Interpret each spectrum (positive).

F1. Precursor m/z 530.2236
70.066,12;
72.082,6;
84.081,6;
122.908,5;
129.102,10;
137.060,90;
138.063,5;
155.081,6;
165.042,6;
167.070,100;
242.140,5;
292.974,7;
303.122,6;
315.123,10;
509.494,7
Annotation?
C24H36NO12+; most likely C24H32O12 as [M+NH4]+. No structure assigned. Eluted at 2.1 min.
Peaks: 242.140: C12H20NO4+ | 167.070: C9H11O3+ | 137.060: C8H9O2+

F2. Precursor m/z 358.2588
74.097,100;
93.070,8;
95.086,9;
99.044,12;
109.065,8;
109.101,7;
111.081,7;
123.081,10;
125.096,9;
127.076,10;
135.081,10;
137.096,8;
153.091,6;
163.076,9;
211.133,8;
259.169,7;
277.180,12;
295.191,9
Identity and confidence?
Tentative composition C19H36NO5+. Eluted at 3.1 min.
Peaks: 295.191: C17H27O4+ | 277.180: C17H25O3+ | 259.169: C17H23O2+ | 211.133: C12H19O3+ | 163.076: C10H11O2+ | 153.091: C9H13O2+ | 137.096: C9H13O+ | 135.081: C9H11O+ | 127.076: C7H11O2+ | 125.096: C8H13O+ | 123.081: C8H11O+ | 111.081: C7H11O+ | 109.101: C8H13+ | 109.065: C7H9O+ | 99.044: C5H7O2+ | 95.086: C7H11+ | 93.070: C7H9+

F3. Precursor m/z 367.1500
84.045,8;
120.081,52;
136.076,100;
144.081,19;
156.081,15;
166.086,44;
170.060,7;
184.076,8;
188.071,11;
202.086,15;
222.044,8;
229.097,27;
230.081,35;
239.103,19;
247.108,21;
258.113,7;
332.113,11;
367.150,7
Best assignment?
C17H23N2O7+; most likely C17H22N2O7 as [M+H]+. No structure assigned. Eluted at 0.5 min.
Chance of each structure for C17H22N2O7 [M+H]+: Tryptophan 2-C-mannoside, NC(Cc1c(C2OC(CO)C(O)C(O)C2O)[nH]c2ccccc12)C(=O)O, p=28% | 1-beta-D-Glucopyranosyl-L-tryptophan, NC(Cc1cn(C2OC(CO)C(O)C(O)C2O)c2ccccc12)C(=O)O, p=7% | other, p=65%
Peaks: 367.150: C17H23N2O7+ precursor | 332.113: C17H18NO6+ | 258.113: C15H16NO3+ | 247.108: C13H15N2O3+ | 239.103: C11H15N2O4+ | 230.081: C13H12NO3+ | 229.097: C13H13N2O2+ | 202.086: C12H12NO2+ | 188.071: C11H10NO2+ | 184.076: C12H10NO+ | 170.060: C11H8NO+ | 166.086: C9H12NO2+ | 156.081: C11H10N+ | 144.081: C10H10N+ | 136.076: C8H10NO+ | 120.081: C8H10N+ | 84.045: C4H6NO+

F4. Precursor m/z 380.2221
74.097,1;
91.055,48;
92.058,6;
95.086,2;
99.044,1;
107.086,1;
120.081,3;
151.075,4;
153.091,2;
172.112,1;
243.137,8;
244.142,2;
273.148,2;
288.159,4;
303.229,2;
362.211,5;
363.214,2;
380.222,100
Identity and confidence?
Composition C24H30NO3+; not identified further. Class: Piperidines. Eluted at 3.3 min.
Peaks: 380.222: C24H30NO3+ precursor | 151.075: C9H11O2+ | 120.081: C8H10N+ | 95.086: C7H11+ | 91.055: C7H7+

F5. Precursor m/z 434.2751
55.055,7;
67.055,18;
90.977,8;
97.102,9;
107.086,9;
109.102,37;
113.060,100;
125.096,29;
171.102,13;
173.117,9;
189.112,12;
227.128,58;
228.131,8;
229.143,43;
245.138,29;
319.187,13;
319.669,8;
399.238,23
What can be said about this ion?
C21H40NO8+; most likely C21H36O8 as [M+NH4]+. No structure assigned. Eluted at 4.3 min.
Peaks: 399.238: C21H35O7+ | 245.138: C12H21O5+ | 229.143: C12H21O4+ | 227.128: C12H19O4+ | 189.112: C9H17O4+ | 173.117: C9H17O3+ | 171.102: C9H15O3+ | 125.096: C8H13O+ | 113.060: C6H9O2+ | 109.102: C8H13+ | 107.086: C8H11+ | 97.102: C7H13+ | 67.055: C5H7+ | 55.055: C4H7+

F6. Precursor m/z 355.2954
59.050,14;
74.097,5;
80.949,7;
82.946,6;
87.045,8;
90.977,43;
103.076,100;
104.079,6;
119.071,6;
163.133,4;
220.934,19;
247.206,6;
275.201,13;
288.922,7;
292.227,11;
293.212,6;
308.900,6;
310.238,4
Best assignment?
Composition C20H39N2O3+; not identified further. Another ion of the same compound would help confirm this. Eluted at 4.9 min.
Peaks: 310.238: C18H32NO3+ | 292.227: C18H30NO2+ | 247.206: C17H27O+ | 163.133: C8H19O3+ | 119.071: C5H11O3+ | 103.076: C5H11O2+ | 87.045: C4H7O2+ | 74.097: C4H12N+ | 59.050: C3H7O+

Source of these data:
Species: Homo sapiens
Acquired on: Q Exactive
Study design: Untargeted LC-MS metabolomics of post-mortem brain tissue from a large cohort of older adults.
Run details: material: brain tissue
Dataset: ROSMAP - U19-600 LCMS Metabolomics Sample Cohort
